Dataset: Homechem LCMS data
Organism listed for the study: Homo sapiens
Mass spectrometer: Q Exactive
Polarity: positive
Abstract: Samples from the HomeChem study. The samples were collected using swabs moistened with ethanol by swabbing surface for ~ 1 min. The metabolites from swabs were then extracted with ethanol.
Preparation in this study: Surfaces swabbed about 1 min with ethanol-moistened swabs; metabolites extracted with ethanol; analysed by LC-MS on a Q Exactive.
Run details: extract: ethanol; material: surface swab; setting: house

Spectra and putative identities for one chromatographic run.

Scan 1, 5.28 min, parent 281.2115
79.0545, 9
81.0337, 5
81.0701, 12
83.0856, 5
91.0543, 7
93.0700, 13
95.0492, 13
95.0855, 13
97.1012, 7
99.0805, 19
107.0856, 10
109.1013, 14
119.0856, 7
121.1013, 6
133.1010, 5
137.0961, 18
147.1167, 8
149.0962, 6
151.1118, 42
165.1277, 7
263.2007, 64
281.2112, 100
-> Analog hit: FA 18:2;O | [M+H]+ | delta -16.0313 | -CH4. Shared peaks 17, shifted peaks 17. So [M+H]+ of C17H28O3. The scaffold is a hypothesis.
Fragment ions: m/z 79.0545 C6H7+ | m/z 81.0701 C6H9+ | m/z 83.0856 C6H11+ (C11H18O3 lost) | m/z 91.0543 C7H7+ (C10H22O3 lost) | m/z 93.0700 C7H9+ (C10H20O3 lost) | m/z 95.0492 C6H7O+ (C11H22O2 lost) | m/z 95.0855 C7H11+ (C10H18O3 lost) | m/z 97.1012 C7H13+ (C10H16O3 lost) | m/z 99.0805 C6H11O+ (C11H18O2 lost) | m/z 107.0856 C8H11+ (C9H18O3 lost) | m/z 109.1013 C8H13+ (C9H16O3 lost) | m/z 119.0856 C9H11+ (C8H18O3 lost) | m/z 137.0961 C9H13O+ (C8H16O2 lost) | m/z 147.1167 C11H15+ (C6H14O3 lost) | m/z 149.0962 C10H13O+ (C7H16O2 lost) | m/z 151.1118 C10H15O+ (C7H14O2 lost) | m/z 165.1277 C11H17O+ (C6H12O2 lost) | m/z 263.2007 C17H27O2+ (H2O lost) | m/z 281.2112 precursor

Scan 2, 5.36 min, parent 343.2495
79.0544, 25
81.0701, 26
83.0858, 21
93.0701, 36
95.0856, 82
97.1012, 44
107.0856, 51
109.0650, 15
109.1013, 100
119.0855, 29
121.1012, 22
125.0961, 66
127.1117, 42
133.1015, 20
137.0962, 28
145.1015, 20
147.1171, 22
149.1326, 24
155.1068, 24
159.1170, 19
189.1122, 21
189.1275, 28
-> The ion is C19H35O5+. Another ion of the same compound would help confirm this. (p = 0.93).
Fragment ions: m/z 79.0544 C6H7+ | m/z 81.0701 C6H9+ | m/z 83.0858 C6H11+ | m/z 93.0701 C7H9+ | m/z 95.0856 C7H11+ | m/z 97.1012 C7H13+ | m/z 107.0856 C8H11+ | m/z 109.0650 C7H9O+ | m/z 109.1013 C8H13+ | m/z 119.0855 C9H11+ | m/z 127.1117 C8H15O+ | m/z 137.0962 C9H13O+ | m/z 145.1015 C11H13+ (C8H22O5 lost) | m/z 147.1171 C11H15+ (C8H20O5 lost) | m/z 149.1326 C11H17+ (C8H18O5 lost) | m/z 155.1068 C9H15O2+ (C10H20O3 lost) | m/z 159.1170 C12H15+ (C7H20O5 lost) | m/z 189.1122 C9H17O4+ (C10H18O lost)

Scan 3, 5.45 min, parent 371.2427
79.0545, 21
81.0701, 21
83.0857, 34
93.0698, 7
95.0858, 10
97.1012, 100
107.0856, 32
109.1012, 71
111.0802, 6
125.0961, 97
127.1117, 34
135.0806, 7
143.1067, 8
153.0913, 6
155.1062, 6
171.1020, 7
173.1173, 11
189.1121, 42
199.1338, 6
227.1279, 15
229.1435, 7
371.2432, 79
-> Ion formula probably C20H35O6+. (p = 0.88).
Fragment ions: m/z 79.0545 C6H7+ | m/z 81.0701 C6H9+ | m/z 83.0857 C6H11+ | m/z 93.0698 C7H9+ | m/z 95.0858 C7H11+ | m/z 97.1012 C7H13+ | m/z 107.0856 C8H11+ | m/z 109.1012 C8H13+ | m/z 111.0802 C7H11O+ | m/z 127.1117 C8H15O+ | m/z 143.1067 C8H15O2+ | m/z 153.0913 C9H13O2+ | m/z 155.1062 C9H15O2+ | m/z 171.1020 C9H15O3+ | m/z 173.1173 C9H17O3+ (C11H18O3 lost) | m/z 189.1121 C9H17O4+ (C11H18O2 lost) | m/z 199.1338 C11H19O3+ (C9H16O3 lost) | m/z 227.1279 C12H19O4+ (C8H16O2 lost) | m/z 229.1435 C12H21O4+ (C8H14O2 lost) | m/z 371.2432 precursor

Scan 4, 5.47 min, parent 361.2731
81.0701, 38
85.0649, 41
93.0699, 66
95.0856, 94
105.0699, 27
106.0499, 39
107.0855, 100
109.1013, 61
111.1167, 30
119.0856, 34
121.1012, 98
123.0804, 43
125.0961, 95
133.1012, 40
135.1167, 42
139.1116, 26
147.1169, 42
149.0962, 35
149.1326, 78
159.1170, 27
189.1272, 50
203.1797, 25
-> The ion is C23H37O3+. (p = 0.99).
Fragment ions: m/z 81.0701 C6H9+ | m/z 85.0649 C5H9O+ | m/z 93.0699 C7H9+ | m/z 95.0856 C7H11+ | m/z 105.0699 C8H9+ | m/z 107.0855 C8H11+ | m/z 109.1013 C8H13+ | m/z 111.1167 C8H15+ | m/z 119.0856 C9H11+ | m/z 135.1167 C10H15+ | m/z 139.1116 C9H15O+ | m/z 147.1169 C11H15+ | m/z 149.0962 C10H13O+ | m/z 149.1326 C11H17+ | m/z 159.1170 C12H15+ | m/z 189.1272 C13H17O+ (C10H20O2 lost) | m/z 203.1797 C15H23+ (C8H14O3 lost)

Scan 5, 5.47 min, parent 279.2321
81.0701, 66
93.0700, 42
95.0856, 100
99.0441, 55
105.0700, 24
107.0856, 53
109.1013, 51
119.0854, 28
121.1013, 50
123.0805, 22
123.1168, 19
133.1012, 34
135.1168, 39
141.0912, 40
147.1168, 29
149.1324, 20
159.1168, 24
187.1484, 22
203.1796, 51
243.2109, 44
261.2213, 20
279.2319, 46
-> The ion is C18H31O2+. (p = 1.00).
Fragment ions: m/z 81.0701 C6H9+ (C12H22O2 lost) | m/z 93.0700 C7H9+ (C11H22O2 lost) | m/z 95.0856 C7H11+ (C11H20O2 lost) | m/z 99.0441 C5H7O2+ (C13H24 lost) | m/z 105.0700 C8H9+ (C10H22O2 lost) | m/z 107.0856 C8H11+ (C10H20O2 lost) | m/z 109.1013 C8H13+ (C10H18O2 lost) | m/z 119.0854 C9H11+ (C9H20O2 lost) | m/z 123.1168 C9H15+ (C9H16O2 lost) | m/z 135.1168 C10H15+ (C8H16O2 lost) | m/z 141.0912 C8H13O2+ (C10H18 lost) | m/z 147.1168 C11H15+ (C7H16O2 lost) | m/z 149.1324 C11H17+ (C7H14O2 lost) | m/z 203.1796 C15H23+ (C3H8O2 lost) | m/z 243.2109 C18H27+ (2 H2O lost) | m/z 261.2213 C18H29O+ (H2O lost) | m/z 279.2319 precursor

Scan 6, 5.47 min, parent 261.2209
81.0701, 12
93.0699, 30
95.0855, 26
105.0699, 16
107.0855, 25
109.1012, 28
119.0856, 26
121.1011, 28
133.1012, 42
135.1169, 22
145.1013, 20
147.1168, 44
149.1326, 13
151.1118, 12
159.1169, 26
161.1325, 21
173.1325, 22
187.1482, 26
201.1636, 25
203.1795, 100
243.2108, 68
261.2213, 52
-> The ion is C18H29O+. (p = 1.00).
Fragment ions: m/z 81.0701 C6H9+ (C12H20O lost) | m/z 93.0699 C7H9+ (C11H20O lost) | m/z 95.0855 C7H11+ (C11H18O lost) | m/z 105.0699 C8H9+ (C10H20O lost) | m/z 107.0855 C8H11+ (C10H18O lost) | m/z 109.1012 C8H13+ (C10H16O lost) | m/z 119.0856 C9H11+ (C9H18O lost) | m/z 135.1169 C10H15+ (C8H14O lost) | m/z 145.1013 C11H13+ (C7H16O lost) | m/z 147.1168 C11H15+ (C7H14O lost) | m/z 149.1326 C11H17+ (C7H12O lost) | m/z 151.1118 C10H15O+ (C8H14 lost) | m/z 159.1169 C12H15+ (C6H14O lost) | m/z 161.1325 C12H17+ (C6H12O lost) | m/z 173.1325 C13H17+ (C5H12O lost) | m/z 187.1482 C14H19+ (C4H10O lost) | m/z 201.1636 C15H21+ (C3H8O lost) | m/z 203.1795 C15H23+ (C3H6O lost) | m/z 243.2108 C18H27+ (H2O lost) | m/z 261.2213 precursor

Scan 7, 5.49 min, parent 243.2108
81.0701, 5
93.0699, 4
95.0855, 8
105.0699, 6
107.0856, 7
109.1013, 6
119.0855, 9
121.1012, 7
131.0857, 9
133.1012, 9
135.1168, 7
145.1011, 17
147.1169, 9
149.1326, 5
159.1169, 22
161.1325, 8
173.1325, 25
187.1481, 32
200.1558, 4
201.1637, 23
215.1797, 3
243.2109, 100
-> The ion is C18H27+. (p = 1.00).
Fragment ions: m/z 81.0701 C6H9+ (C12H18 lost) | m/z 93.0699 C7H9+ (C11H18 lost) | m/z 95.0855 C7H11+ (C11H16 lost) | m/z 105.0699 C8H9+ (C10H18 lost) | m/z 107.0856 C8H11+ (C10H16 lost) | m/z 109.1013 C8H13+ (C10H14 lost) | m/z 119.0855 C9H11+ (C9H16 lost) | m/z 131.0857 C10H11+ (C8H16 lost) | m/z 135.1168 C10H15+ (C8H12 lost) | m/z 145.1011 C11H13+ (C7H14 lost) | m/z 147.1169 C11H15+ (C7H12 lost) | m/z 149.1326 C11H17+ (C7H10 lost) | m/z 159.1169 C12H15+ (C6H12 lost) | m/z 161.1325 C12H17+ (C6H10 lost) | m/z 173.1325 C13H17+ (C5H10 lost) | m/z 187.1481 C14H19+ (C4H8 lost) | m/z 200.1558 C15H20+• | m/z 201.1637 C15H21+ (C3H6 lost) | m/z 215.1797 C16H23+ (C2H4 lost) | m/z 243.2109 precursor

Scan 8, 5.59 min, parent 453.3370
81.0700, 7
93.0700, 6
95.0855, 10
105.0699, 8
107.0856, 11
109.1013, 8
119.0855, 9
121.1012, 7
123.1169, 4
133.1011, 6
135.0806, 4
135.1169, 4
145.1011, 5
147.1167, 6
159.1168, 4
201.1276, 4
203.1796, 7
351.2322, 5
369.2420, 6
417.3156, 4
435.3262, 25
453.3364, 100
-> The ion is C30H45O3+. (p = 1.00).
Fragment ions: m/z 81.0700 C6H9+ | m/z 93.0700 C7H9+ | m/z 95.0855 C7H11+ | m/z 105.0699 C8H9+ | m/z 107.0856 C8H11+ | m/z 109.1013 C8H13+ | m/z 119.0855 C9H11+ | m/z 123.1169 C9H15+ | m/z 135.1169 C10H15+ | m/z 145.1011 C11H13+ | m/z 147.1167 C11H15+ | m/z 159.1168 C12H15+ | m/z 201.1276 C14H17O+ | m/z 203.1796 C15H23+ | m/z 351.2322 C24H31O2+ (C6H14O lost) | m/z 369.2420 C24H33O3+ (C6H12 lost) | m/z 417.3156 C30H41O+ (2 H2O lost) | m/z 435.3262 C30H43O2+ (H2O lost) | m/z 453.3364 precursor

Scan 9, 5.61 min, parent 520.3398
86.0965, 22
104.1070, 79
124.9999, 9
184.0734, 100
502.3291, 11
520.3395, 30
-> Fragments are those of a lysophosphatidylcholine. Mass fits LPC 18:2, C26H50NO7P, as [M+H]+.
Fragment ions: m/z 86.0965 C5H12N+ | m/z 104.1070 C5H14NO+ | m/z 124.9999 C2H6O4P+ | m/z 184.0734 C5H15NO4P+ | m/z 502.3291 C26H49NO6P+ (H2O lost) | m/z 520.3395 precursor

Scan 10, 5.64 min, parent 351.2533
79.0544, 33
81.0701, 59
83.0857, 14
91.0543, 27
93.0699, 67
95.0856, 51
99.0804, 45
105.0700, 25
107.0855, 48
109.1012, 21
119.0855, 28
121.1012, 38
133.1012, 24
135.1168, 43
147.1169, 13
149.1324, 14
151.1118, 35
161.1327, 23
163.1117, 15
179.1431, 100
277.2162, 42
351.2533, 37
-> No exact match. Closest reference: FA 18:3;O ([M+H]+ 295.2268), shifted by +56.0262 (+C3H4O). 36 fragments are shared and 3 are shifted. Formula C21H34O4, [M+H]+.
Fragment ions: m/z 79.0544 C6H7+ | m/z 81.0701 C6H9+ | m/z 83.0857 C6H11+ | m/z 91.0543 C7H7+ | m/z 93.0699 C7H9+ | m/z 95.0856 C7H11+ | m/z 99.0804 C6H11O+ | m/z 105.0700 C8H9+ | m/z 107.0855 C8H11+ | m/z 109.1012 C8H13+ | m/z 119.0855 C9H11+ | m/z 135.1168 C10H15+ | m/z 147.1169 C11H15+ | m/z 149.1324 C11H17+ | m/z 151.1118 C10H15O+ | m/z 161.1327 C12H17+ (C9H18O4 lost) | m/z 163.1117 C11H15O+ (C10H20O3 lost) | m/z 179.1431 C12H19O+ (C9H16O3 lost) | m/z 277.2162 C18H29O2+ (C3H6O2 lost) | m/z 351.2533 precursor

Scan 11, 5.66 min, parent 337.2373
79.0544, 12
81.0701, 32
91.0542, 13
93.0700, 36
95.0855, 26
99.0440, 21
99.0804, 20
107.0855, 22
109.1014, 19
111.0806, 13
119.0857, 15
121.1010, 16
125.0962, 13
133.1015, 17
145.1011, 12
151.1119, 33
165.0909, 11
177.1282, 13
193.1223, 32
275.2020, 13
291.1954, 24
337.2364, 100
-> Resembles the [M+H-H2O]+ spectrum of FA 18:3;O2 (m/z 293.2111); the precursor differs by +C2H4O. (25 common, 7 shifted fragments) Ion formula C20H33O4+. The link is tentative.
Fragment ions: m/z 79.0544 C6H7+ | m/z 81.0701 C6H9+ | m/z 91.0542 C7H7+ | m/z 93.0700 C7H9+ | m/z 95.0855 C7H11+ | m/z 99.0440 C5H7O2+ | m/z 99.0804 C6H11O+ | m/z 107.0855 C8H11+ | m/z 109.1014 C8H13+ | m/z 111.0806 C7H11O+ | m/z 119.0857 C9H11+ | m/z 145.1011 C11H13+ (C9H20O4 lost) | m/z 151.1119 C10H15O+ (C10H18O3 lost) | m/z 165.0909 C10H13O2+ (C10H20O2 lost) | m/z 177.1282 C12H17O+ (C8H16O3 lost) | m/z 193.1223 C12H17O2+ (C8H16O2 lost) | m/z 337.2364 precursor

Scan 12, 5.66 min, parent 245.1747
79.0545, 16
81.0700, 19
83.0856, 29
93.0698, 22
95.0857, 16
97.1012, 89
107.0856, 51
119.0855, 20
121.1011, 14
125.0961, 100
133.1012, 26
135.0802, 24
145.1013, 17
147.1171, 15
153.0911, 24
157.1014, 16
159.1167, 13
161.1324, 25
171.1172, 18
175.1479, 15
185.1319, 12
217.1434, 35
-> Tentative: Diethyl azelate (C13H24O4, [M+H]+), C(CCCCCC(=O)OCC)CC(=O)OCC, or a close isomer.
Fragment ions: m/z 81.0700 C6H9+ (C7H16O4 lost) | m/z 83.0856 C6H11+ (C7H14O4 lost) | m/z 93.0698 C7H9+ (C6H16O4 lost) | m/z 95.0857 C7H11+ (C6H14O4 lost) | m/z 97.1012 C7H13+ (C6H12O4 lost) | m/z 107.0856 C8H11+ (C5H14O4 lost) | m/z 217.1434 C11H21O4+ (C2H4 lost)

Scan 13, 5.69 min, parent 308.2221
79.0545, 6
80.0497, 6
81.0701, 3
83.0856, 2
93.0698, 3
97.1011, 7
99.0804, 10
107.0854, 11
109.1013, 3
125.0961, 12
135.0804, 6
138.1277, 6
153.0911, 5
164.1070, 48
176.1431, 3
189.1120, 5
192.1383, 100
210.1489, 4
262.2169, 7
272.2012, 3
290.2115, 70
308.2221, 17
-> Likely formula C18H29NO3 ([M+H]+, ion C18H30NO3+). (p = 0.92).
Fragment ions: m/z 79.0545 C6H7+ | m/z 80.0497 C5H6N+ | m/z 97.1011 C7H13+ | m/z 99.0804 C6H11O+ | m/z 107.0854 C8H11+ | m/z 138.1277 C9H16N+ (C9H14O3 lost) | m/z 153.0911 C9H13O2+ (C9H17NO lost) | m/z 164.1070 C10H14NO+ (C8H16O2 lost) | m/z 192.1383 C12H18NO+ (C6H12O2 lost) | m/z 262.2169 C17H28NO+ (CH2O2 lost) | m/z 290.2115 C18H28NO2+ (H2O lost) | m/z 308.2221 precursor

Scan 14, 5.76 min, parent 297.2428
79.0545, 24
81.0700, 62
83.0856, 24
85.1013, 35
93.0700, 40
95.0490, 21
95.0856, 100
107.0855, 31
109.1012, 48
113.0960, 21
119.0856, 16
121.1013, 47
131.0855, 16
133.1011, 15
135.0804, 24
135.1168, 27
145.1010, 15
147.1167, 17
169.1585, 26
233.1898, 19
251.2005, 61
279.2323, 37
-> The ion is C18H33O3+. (p = 1.00).
Fragment ions: m/z 79.0545 C6H7+ | m/z 81.0700 C6H9+ | m/z 83.0856 C6H11+ | m/z 85.1013 C6H13+ | m/z 93.0700 C7H9+ | m/z 95.0490 C6H7O+ | m/z 95.0856 C7H11+ | m/z 107.0855 C8H11+ (C10H22O3 lost) | m/z 109.1012 C8H13+ (C10H20O3 lost) | m/z 113.0960 C7H13O+ (C11H20O2 lost) | m/z 119.0856 C9H11+ (C9H22O3 lost) | m/z 131.0855 C10H11+ (C8H22O3 lost) | m/z 135.1168 C10H15+ (C8H18O3 lost) | m/z 145.1010 C11H13+ (C7H20O3 lost) | m/z 147.1167 C11H15+ (C7H18O3 lost) | m/z 169.1585 C11H21O+ (C7H12O2 lost) | m/z 233.1898 C16H25O+ (C2H8O2 lost) | m/z 251.2005 C16H27O2+ (C2H6O lost) | m/z 279.2323 C18H31O2+ (H2O lost)

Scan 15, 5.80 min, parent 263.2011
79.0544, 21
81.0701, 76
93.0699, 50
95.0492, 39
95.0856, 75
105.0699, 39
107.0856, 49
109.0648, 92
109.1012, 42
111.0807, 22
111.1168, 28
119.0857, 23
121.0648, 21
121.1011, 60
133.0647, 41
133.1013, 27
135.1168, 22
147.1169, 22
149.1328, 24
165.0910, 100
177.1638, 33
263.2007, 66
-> The ion is C17H27O2+. (p = 1.00).
Fragment ions: m/z 79.0544 C6H7+ (C11H20O2 lost) | m/z 81.0701 C6H9+ (C11H18O2 lost) | m/z 93.0699 C7H9+ (C10H18O2 lost) | m/z 95.0492 C6H7O+ (C11H20O lost) | m/z 95.0856 C7H11+ (C10H16O2 lost) | m/z 105.0699 C8H9+ (C9H18O2 lost) | m/z 107.0856 C8H11+ (C9H16O2 lost) | m/z 109.0648 C7H9O+ (C10H18O lost) | m/z 109.1012 C8H13+ (C9H14O2 lost) | m/z 111.0807 C7H11O+ (C10H16O lost) | m/z 111.1168 C8H15+ (C9H12O2 lost) | m/z 119.0857 C9H11+ (C8H16O2 lost) | m/z 121.0648 C8H9O+ (C9H18O lost) | m/z 133.0647 C9H9O+ (C8H18O lost) | m/z 135.1168 C10H15+ (C7H12O2 lost) | m/z 147.1169 C11H15+ (C6H12O2 lost) | m/z 149.1328 C11H17+ (C6H10O2 lost) | m/z 165.0910 C10H13O2+ (C7H14 lost) | m/z 177.1638 C13H21+ (C4H6O2 lost) | m/z 263.2007 precursor

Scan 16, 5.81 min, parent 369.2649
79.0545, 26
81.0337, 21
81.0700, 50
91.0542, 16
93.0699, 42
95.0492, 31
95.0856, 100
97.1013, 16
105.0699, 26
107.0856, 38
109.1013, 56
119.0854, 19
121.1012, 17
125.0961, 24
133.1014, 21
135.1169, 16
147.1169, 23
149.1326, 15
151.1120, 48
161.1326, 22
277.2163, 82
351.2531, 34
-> Level 3: related to MG 18:2, with +O -H2 (+13.9793 Da). 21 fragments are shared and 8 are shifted. Ion C21H37O5+, neutral C21H36O5. The link is tentative.
Fragment ions: m/z 79.0545 C6H7+ | m/z 81.0700 C6H9+ | m/z 91.0542 C7H7+ | m/z 93.0699 C7H9+ | m/z 95.0492 C6H7O+ | m/z 95.0856 C7H11+ | m/z 97.1013 C7H13+ | m/z 105.0699 C8H9+ | m/z 107.0856 C8H11+ | m/z 109.1013 C8H13+ | m/z 119.0854 C9H11+ | m/z 135.1169 C10H15+ | m/z 147.1169 C11H15+ | m/z 149.1326 C11H17+ | m/z 151.1120 C10H15O+ | m/z 161.1326 C12H17+ | m/z 277.2163 C18H29O2+ (C3H8O3 lost) | m/z 351.2531 C21H35O4+ (H2O lost)

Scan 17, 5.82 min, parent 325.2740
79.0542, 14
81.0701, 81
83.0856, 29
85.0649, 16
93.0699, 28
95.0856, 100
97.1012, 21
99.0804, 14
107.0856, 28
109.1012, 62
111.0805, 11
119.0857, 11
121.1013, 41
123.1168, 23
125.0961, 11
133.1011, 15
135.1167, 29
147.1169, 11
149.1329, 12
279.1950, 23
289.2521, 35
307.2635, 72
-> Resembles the [M+H]+ spectrum of FA 20:2 (m/z 309.2788); the precursor differs by +O. 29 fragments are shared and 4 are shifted. Ion C20H37O3+, neutral C20H36O3. Likely change: an extra oxygen (hydroxylated or oxidized form). Treat the relationship as a lead only.
Fragment ions: m/z 79.0542 C6H7+ | m/z 81.0701 C6H9+ | m/z 83.0856 C6H11+ | m/z 85.0649 C5H9O+ | m/z 93.0699 C7H9+ | m/z 95.0856 C7H11+ | m/z 97.1012 C7H13+ | m/z 99.0804 C6H11O+ | m/z 107.0856 C8H11+ | m/z 109.1012 C8H13+ | m/z 111.0805 C7H11O+ | m/z 119.0857 C9H11+ | m/z 123.1168 C9H15+ | m/z 135.1167 C10H15+ (C10H22O3 lost) | m/z 147.1169 C11H15+ (C9H22O3 lost) | m/z 149.1329 C11H17+ (C9H20O3 lost) | m/z 289.2521 C20H33O+ (2 H2O lost) | m/z 307.2635 C20H35O2+ (H2O lost)

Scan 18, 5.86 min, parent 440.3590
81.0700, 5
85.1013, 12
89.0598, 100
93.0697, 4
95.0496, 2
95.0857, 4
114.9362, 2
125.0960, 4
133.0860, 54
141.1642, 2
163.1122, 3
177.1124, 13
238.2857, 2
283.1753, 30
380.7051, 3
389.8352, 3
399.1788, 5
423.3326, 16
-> Likely formula C22H46O7 ([M+NH4]+, ion C22H50NO7+). Likely class: Organooxygen compounds. (p = 0.96).
Fragment ions: m/z 81.0700 C6H9+ | m/z 85.1013 C6H13+ | m/z 89.0598 C4H9O2+ | m/z 93.0697 C7H9+ | m/z 177.1124 C8H17O4+ | m/z 283.1753 C12H27O7+ (C10H23N lost) | m/z 423.3326 C22H47O7+ (NH3 lost)
Candidates for C22H46O7 [M+NH4]+, with the chance of each: 45% CCCCCCCCCCOCCOCCOCCOCCOCCOCCO | 6% CC(C)CCCCCCCOCCOCCOCCOCCOCCOCCO | 49% not listed

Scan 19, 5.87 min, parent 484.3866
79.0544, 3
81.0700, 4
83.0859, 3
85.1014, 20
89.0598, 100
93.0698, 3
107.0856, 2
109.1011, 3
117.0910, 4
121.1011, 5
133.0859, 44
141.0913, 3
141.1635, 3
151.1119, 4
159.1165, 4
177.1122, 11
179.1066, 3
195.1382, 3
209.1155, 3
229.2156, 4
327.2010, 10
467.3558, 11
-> Likely formula C24H50O8 ([M+NH4]+, ion C24H54NO8+). (p = 0.98).
Fragment ions: m/z 81.0700 C6H9+ | m/z 85.1014 C6H13+ | m/z 89.0598 C4H9O2+ | m/z 177.1122 C8H17O4+ | m/z 229.2156 C14H29O2+ | m/z 327.2010 C14H31O8+ (C10H23N lost)
Candidates for C24H50O8 [M+NH4]+, with the chance of each: 50% CCCCCCCCCCOCCOCCOCCOCCOCCOCCOCCO | 50% not listed

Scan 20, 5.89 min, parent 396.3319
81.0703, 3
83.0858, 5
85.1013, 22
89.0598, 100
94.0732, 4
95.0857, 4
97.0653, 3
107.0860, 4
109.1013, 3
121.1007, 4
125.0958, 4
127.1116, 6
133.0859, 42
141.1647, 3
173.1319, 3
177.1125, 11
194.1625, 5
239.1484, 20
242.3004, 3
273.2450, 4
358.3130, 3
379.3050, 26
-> Likely formula C20H42O6 ([M+NH4]+, ion C20H46NO6+). Likely class: Organooxygen compounds. (p = 0.94).
Fragment ions: m/z 83.0858 C6H11+ | m/z 85.1013 C6H13+ | m/z 89.0598 C4H9O2+ | m/z 127.1116 C8H15O+ | m/z 177.1125 C8H17O4+ | m/z 239.1484 C10H23O6+ (C10H23N lost) | m/z 379.3050 C20H43O6+ (NH3 lost)
Candidates for C20H42O6 [M+NH4]+, with the chance of each: 52% 2-[2-[2-[2-(2-decoxyethoxy)ethoxy]ethoxy]ethoxy]ethanol, CCCCCCCCCCOCCOCCOCCOCCOCCO | 6% CCCCC(C)CCCCOCCOCCOCCOCCOCCO | 5% CCCCCCC(C)CCOCCOCCOCCOCCOCCO | 4% CC(C)CCCCCCCOCCOCCOCCOCCOCCO | 4% CCCCCC(C)CCCOCCOCCOCCOCCOCCO | 29% not listed
